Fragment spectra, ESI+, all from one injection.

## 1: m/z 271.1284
strong (>30%): 181.1334 [C10H17N2O+ (C2H2O4 lost)] 209.1283 [C11H17N2O2+ (CH2O3 lost)] 225.1235 [C11H17N2O3+ (CH2O2 lost)]
medium (5-30%): 70.0654 [C4H8N+] 72.0811 [C4H10N+] 84.0810 [C5H10N+] 86.0965 [C5H12N+] 116.0707 [C5H10NO2+] 128.0706 [C6H10NO2+] 129.1022 [C6H13N2O+] 140.0705 [C7H10NO2+] 163.1227 [C10H15N2+] 164.1070 [C10H14NO+] 168.0654 [C8H10NO3+] 192.1019 [C11H14NO2+ (CH5NO3 lost)] 207.1490 211.1440 253.1533
-> The ion is C12H19N2O5+. Confidence 0.98. Eluted at 0.8 min.

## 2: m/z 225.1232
strong (>30%): 112.0756 [C6H10NO+] 225.1234 [C11H17N2O3+ precursor]
medium (5-30%): 84.0808 [C5H10N+] 88.0393 [C3H6NO2+] 99.0440 [C5H7O2+] 148.0993 [C9H12N2+•] 163.1228 [C10H15N2+ (CH2O3 lost)] 179.1178 [C10H15N2O+ (CH2O2 lost)] 193.0968 [C10H13N2O2+ (CH4O lost)] 197.1283 [C10H17N2O2+ (CO lost)] 202.0384 207.1127 [C11H15N2O2+ (H2O lost)]
weak (<5%): 70.0653 [C4H8N+] 84.9597 114.0549 [C5H8NO2+] 137.0457 178.0861 [C10H12NO2+ (CH5NO lost)] 207.1485
-> The ion is C11H17N2O3+. Confidence 1.00. Eluted at 0.5 min.

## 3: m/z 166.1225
strong (>30%): 120.0807 [C8H10N+ (C2H6O lost)] 121.0646 [C8H9O+ (C2H7N lost)]
medium (5-30%): 166.1225 [C10H16NO+ precursor]
weak (<5%): 84.9597 107.0490 [C7H7O+ (C3H9N lost)] 122.0680
-> The ion is C10H16NO+. Confidence 1.00. Eluted at 0.4 min.

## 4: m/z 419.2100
strong (>30%): 86.0964 [C5H12N+] 143.1179 [C7H15N2O+] 231.0977 [C9H15N2O5+]
medium (5-30%): 70.0653 [C4H8N+] 72.0809 [C4H10N+] 74.0604 [C3H8NO+] 84.0448 [C4H6NO+] 84.0810 [C5H10N+] 102.0550 [C4H8NO2+] 120.0656 [C4H10NO3+] 130.0501 [C5H8NO3+] 132.1025 [C6H14NO2+] 171.1129 [C8H15N2O2+] 173.1285 [C8H17N2O2+] 201.0873 [C8H13N2O4+] 201.1239 [C9H17N2O3+] 213.0860 [C9H13N2O4+] 217.0825 [C8H13N2O5+]
-> Likely formula C17H30N4O8 ([M+H]+, ion C17H31N4O8+). Confidence 0.94. Eluted at 0.8 min.

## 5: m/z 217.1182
strong (>30%): 72.0810 [C4H10N+] 74.0602 [C3H8NO+] 84.0808 [C5H10N+] 116.0705 [C5H10NO2+] 128.0705 [C6H10NO2+ (C3H7NO2 lost)]
medium (5-30%): 56.0499 [C3H6N+] 70.0653 [C4H8N+] 86.0964 [C5H12N+] 102.0549 [C4H8NO2+] 125.0708 [C6H9N2O+ (C3H8O3 lost)] 129.1021 [C6H13N2O+ (C3H4O3 lost)] 130.0862 [C6H12NO2+ (C3H5NO2 lost)] 147.1126 [C6H15N2O2+ (C3H2O2 lost)] 167.0813 [C8H11N2O2+ (CH6O2 lost)] 170.1174 172.0967 [C8H14NO3+ (CH3NO lost)] 199.1074 [C9H15N2O3+ (H2O lost)] 217.1186 [C9H17N2O4+ precursor]
-> Likely formula C9H16N2O4 ([M+H]+, ion C9H17N2O4+). Class: Carboxylic acids and derivatives. Confidence 0.93. Eluted at 0.4 min.
Possible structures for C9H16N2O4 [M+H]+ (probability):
H-thr-pro-oh, CC(O)C(N)C(=O)N1CCCC1C(=O)O, p=0.30
other, p=0.70

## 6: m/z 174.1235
strong (>30%): 174.1240 [C7H16N3O2+ precursor]
medium (5-30%): 57.0451 [C2H5N2+] 70.0654 [C4H8N+] 71.0606 [C3H7N2+] 72.0810 [C4H10N+] 84.0808 [C5H10N+ (C2H6N2O2 lost)] 86.0600 [C4H8NO+ (C3H8N2O lost)] 86.0964 [C5H12N+ (C2H4N2O2 lost)] 87.0440 [C4H7O2+ (C3H9N3 lost)] 104.0705 [C4H10NO2+ (C3H6N2 lost)] 114.0548 [C5H8NO2+ (C2H8N2 lost)] 118.0861 [C5H12NO2+ (C2H4N2 lost)] 129.1021 [C6H13N2O+ (CH3NO lost)]
weak (<5%): 60.0811 [C3H10N+] 88.0869 [C3H10N3+ (C4H6O2 lost)] 115.0866 [C5H11N2O+ (C2H5NO lost)] 143.0812 [C6H11N2O2+ (CH5N lost)] 157.0970 [C7H13N2O2+ (NH3 lost)]
-> Likely formula C7H15N3O2 ([M+H]+, ion C7H16N3O2+). Class: Carboxylic acids and derivatives. Confidence 0.90. Eluted at 0.4 min.
Possible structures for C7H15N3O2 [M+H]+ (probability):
CN=C(NC)NCCCC(=O)O (in silico), p=0.22
other, p=0.78

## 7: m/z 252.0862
strong (>30%): 206.0811 [C11H12NO3+ (CH2O2 lost)] 234.0759 [C12H12NO4+ (H2O lost)]
medium (5-30%): 84.0794 86.0950 125.0708 153.0657 178.0861 [C10H12NO2+ (C2H2O3 lost)] 192.0654 [C10H10NO3+ (C2H4O2 lost)] 207.0847 252.0875 [C12H14NO5+ precursor]
weak (<5%): 129.1022 137.0456 140.0704 [C7H10NO2+] 222.0759 [C11H12NO4+ (CH2O lost)]
-> Likely formula C12H13NO5 ([M+H]+, ion C12H14NO5+). Confidence 0.97. Eluted at 0.6 min.

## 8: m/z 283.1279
strong (>30%): 88.1121 [C5H14N+] 89.0597 [C4H9O2+] 120.0444 [C7H6NO+] 122.0599 [C7H8NO+] 237.1232 [C12H17N2O3+ (CH2O2 lost)] 283.1284 [C13H19N2O5+ precursor]
medium (5-30%): 70.0654 [C4H8N+] 72.0810 [C4H10N+] 84.0808 [C5H10N+] 133.0858 [C6H13O3+] 137.0457 152.0569 164.1070 [C10H14NO+] 166.0497 [C8H8NO3+] 191.1176 [C11H15N2O+ (C2H4O4 lost)] 196.0966 [C10H14NO3+ (C3H5NO2 lost)] 209.1283 [C11H17N2O2+ (C2H2O3 lost)] 239.1373
-> Likely formula C13H18N2O5 ([M+H]+, ion C13H19N2O5+). Class: Carboxylic acids and derivatives. Confidence 0.85. Eluted at 0.5 min.

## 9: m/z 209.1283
strong (>30%): 209.1283 [C11H17N2O2+ precursor]
medium (5-30%): 70.0654 [C4H8N+] 84.0808 [C5H10N+] 84.9598 86.0966 [C5H12N+] 87.0439 [C4H7O2+] 120.0803 [C8H10N+ (C3H7NO2 lost)] 134.0598 [C8H8NO+ (C3H9NO lost)] 135.0632 162.0544 164.1065 [C10H14NO+ (CH3NO lost)] 168.0652 172.0388 181.1336 [C10H17N2O+ (CO lost)] 192.1018 [C11H14NO2+ (NH3 lost)]
weak (<5%): 163.1227 [C10H15N2+ (CH2O2 lost)] 190.1065 191.1179 [C11H15N2O+ (H2O lost)]
-> The ion is C11H17N2O2+. Confidence 0.99. Eluted at 1.3 min.

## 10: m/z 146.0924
strong (>30%): 86.0601 [C4H8NO+ (CH4N2O lost)] 87.0440 [C4H7O2+ (CH5N3 lost)] 146.0922 [C5H12N3O2+ precursor]
medium (5-30%): 60.0560 100.0756 104.0705 [C4H10NO2+ (CH2N2 lost)] 111.0552 [C5H7N2O+ (H2O + NH3 lost)] 128.0817 [C5H10N3O+ (H2O lost)]
weak (<5%): 72.0809 128.0191 129.0658 [C5H9N2O2+ (NH3 lost)]
-> 4-guanidinobutanoic acid, C5H11N3O2, [M+H]+, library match (level 2). SMILES NC(N)=NCCCC(=O)O. Eluted at 0.3 min.

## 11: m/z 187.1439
strong (>30%): 142.0862 [C7H12NO2+ (C2H7N lost)]
medium (5-30%): 72.0810 [C4H10N+] 86.0600 [C4H8NO+] 86.0964 [C5H12N+] 96.0807 [C6H10N+ (C3H9NO2 lost)] 99.0803 [C6H11O+ (C3H8N2O lost)] 100.0755 [C5H10NO+ (C4H9NO lost)] 114.0913 [C6H12NO+ (C3H7NO lost)] 124.0756 [C7H10NO+ (C2H9NO lost)] 125.0596 128.0705 [C6H10NO2+ (C3H9N lost)] 128.1068 [C7H14NO+ (C2H5NO lost)] 131.1177 [C6H15N2O+ (C3H4O lost)] 145.1334 [C7H17N2O+ (C2H2O lost)] 146.0599 170.0631
weak (<5%): 55.9348 187.1441 [C9H19N2O2+ precursor]
-> The ion is C9H19N2O2+. Confidence 1.00. Eluted at 0.7 min.

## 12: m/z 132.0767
strong (>30%): 86.0965 90.0549 [C3H8NO2+ (CH2N2 lost)] 132.0767 [C4H10N3O2+ precursor]
medium (5-30%): 69.0701 72.0810 98.0600 100.0243 115.0865
weak (<5%): 58.0655 [C3H8N+ (CH2N2O2 lost)]
-> Best structure, with high confidence: Creatine, CN(CC(=O)O)C(=N)N (C4H9N3O2, [M+H]+). Class: Carboxylic acids and derivatives. Confidence 0.93. Eluted at 0.3 min.
Possible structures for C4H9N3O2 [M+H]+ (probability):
Creatine, CN(CC(=O)O)C(=N)N, p=0.93
other, p=0.07

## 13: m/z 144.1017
strong (>30%): 98.0600 [C5H8NO+ (C2H6O lost)] 144.1018 [C7H14NO2+ precursor]
medium (5-30%): 56.0499 [C3H6N+ (C4H8O2 lost)] 84.0808 [C5H10N+ (C2H4O2 lost)] 84.9597 98.0964 [C6H12N+ (CH2O2 lost)] 99.0440 [C5H7O2+ (C2H7N lost)] 102.0549 [C4H8NO2+ (C3H6 lost)]
weak (<5%): 70.0653 [C4H8N+ (C3H6O2 lost)] 71.0493 [C4H7O+ (C3H7NO lost)] 84.0444 [C4H6NO+ (C3H8O lost)] 85.0284 [C4H5O2+ (C3H9N lost)] 86.0964 [C5H12N+ (C2H2O2 lost)] 97.0284 102.9702 122.0193 126.0548 127.0389
-> The ion is C7H14NO2+. Confidence 0.99. Eluted at 0.4 min.

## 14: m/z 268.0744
strong (>30%): 73.0286 [C3H5O2+] 113.9637 [C3NO2S+] 131.9742 [C3H2NO3S+] 268.0746 [C11H14N3O3S+ precursor]
medium (5-30%): 70.0654 [C4H8N+] 84.0811 [C5H10N+] 86.0965 89.0597 99.0680 111.9843 [C4H2NOS+] 120.0807 [C8H10N+] 121.0396 [C6H5N2O+] 130.0322 [C5H8NOS+] 133.0860 136.0612 139.0503 [C6H7N2O2+] 140.9996 [C6H5O2S+] 250.0650 [C11H12N3O2S+ (H2O lost)]
-> Best ion formula, uncertain: C11H14N3O3S+. Confidence 0.61. Eluted at 1.1 min.

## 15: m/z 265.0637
strong (>30%): 205.0429 [C10H9N2OS+ (C2H4O2 lost)] 247.0533 [C12H11N2O2S+ (H2O lost)] 265.0638 [C12H13N2O3S+ precursor]
medium (5-30%): 70.0654 [C4H8N+] 72.0809 84.0810 86.0965 111.9685 128.0704 [C6H10NO2+] 129.1021 144.0656 [C6H10NO3+] 153.0117 [C6H5N2OS+] 178.0860 [C10H12NO2+ (C2HNOS lost)] 192.1019 210.1486 228.1592 246.1701 248.0569
-> Likely formula C12H12N2O3S ([M+H]+, ion C12H13N2O3S+). Confidence 0.84. Eluted at 1.1 min.

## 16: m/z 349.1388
strong (>30%): 72.0808 [C4H10N+] 86.0964 [C5H12N+] 285.1228 [C16H17N2O3+ (CH2O2 + H2O lost)] 331.1283 [C17H19N2O5+ (H2O lost)]
medium (5-30%): 70.0653 [C4H8N+] 84.0808 [C5H10N+] 91.0543 [C7H7+] 110.0712 120.0446 [C7H6NO+] 120.0809 [C8H10N+] 122.0599 [C7H8NO+] 129.1023 [C6H13N2O+] 154.0863 [C8H12NO2+] 166.0501 [C8H8NO3+] 194.0688 [C9H10N2O3+•] 239.1170 [C15H15N2O+] 257.1283 [C15H17N2O2+ (C2H4O4 lost)] 286.1259
-> Likely formula C17H20N2O6 ([M+H]+, ion C17H21N2O6+). Confidence 0.73. Eluted at 1.3 min.

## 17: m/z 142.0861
strong (>30%): 86.0964 [C5H12N+ (C2O2 lost)] 96.0807 [C6H10N+ (CH2O2 lost)] 100.0756 [C5H10NO+ (C2H2O lost)] 113.9636 124.0756 [C7H10NO+ (H2O lost)] 142.0862 [C7H12NO2+ precursor]
medium (5-30%): 57.0339 [C3H5O+ (C4H7NO lost)] 69.0701 [C5H9+ (C2H3NO2 lost)] 72.9373 81.0700 [C6H9+ (CH3NO2 lost)] 86.0600 [C4H8NO+ (C3H4O lost)] 90.9477 98.0600 [C5H8NO+ (C2H4O lost)] 99.0804 [C6H11O+ (HNCO lost)] 113.0344 114.0913 [C6H12NO+ (CO lost)] 125.0596 [C7H9O2+ (NH3 lost)] 131.9741
-> The ion is C7H12NO2+. Confidence 0.99. Eluted at 0.6 min.

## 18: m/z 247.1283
strong (>30%): 72.0810 [C4H10N+] 86.0964 [C5H12N+]
medium (5-30%): 84.0444 [C4H6NO+] 85.0284 [C4H5O2+] 118.0861 [C5H12NO2+] 129.1021 [C6H13N2O+] 130.0498 [C5H8NO3+] 132.1018 143.1178 [C7H15N2O+] 148.0603 [C5H10NO4+ (C5H9NO lost)] 183.1126 229.1184 [C10H17N2O4+ (H2O lost)] 247.1293 [C10H19N2O5+ precursor]
weak (<5%): 116.0704 [C5H10NO2+] 128.0705
-> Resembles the [M+H]+ spectrum of Leu-Glu (CC(C)CC(N)C(=O)NC(CCC(=O)O)C(=O)O, m/z 261.1445); the precursor differs by -CH2. Formula C10H18N2O5, [M+H]+. The link is tentative. Eluted at 0.4 min.

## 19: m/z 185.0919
strong (>30%): 125.0708 [C6H9N2O+ (C2H4O2 lost)] 167.0814 [C8H11N2O2+ (H2O lost)] 185.0919 [C8H13N2O3+ precursor]
weak (<5%): 70.0653 [C4H8N+]
-> Likely formula C8H12N2O3 ([M+H]+, ion C8H13N2O3+). Confidence 0.83. Eluted at 0.4 min.

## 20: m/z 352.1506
strong (>30%): 120.0807 [C8H10N+]
medium (5-30%): 70.0653 [C4H8N+] 72.0810 [C4H10N+] 84.0807 [C5H10N+] 86.0965 [C5H12N+] 88.0392 102.0550 [C4H8NO2+] 136.0757 [C8H10NO+] 141.0656 [C6H9N2O2+] 143.1179 [C7H15N2O+] 159.0764 [C6H11N2O3+] 166.0862 [C9H12NO2+] 187.0714 [C7H11N2O4+] 205.0813 217.0975 235.1073 249.1597 263.1018
-> Level 3: related to the [M+H]+ ion of Glu-Val-Phe, CC(C)C(NC(=O)C(N)CCC(=O)O)C(=O)NC(Cc1ccccc1)C(=O)O, with -C3H6 (-42.0470 Da). Ion C16H22N3O6+, neutral C16H21N3O6. The scaffold is a hypothesis. Eluted at 1.1 min.

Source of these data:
Source given for the study: environmental samples
Instrument: Q Exactive
Preparation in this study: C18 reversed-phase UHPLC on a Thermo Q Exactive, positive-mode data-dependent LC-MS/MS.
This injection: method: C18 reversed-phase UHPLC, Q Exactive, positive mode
Title: EMP 500 Metabolomics
Keywords: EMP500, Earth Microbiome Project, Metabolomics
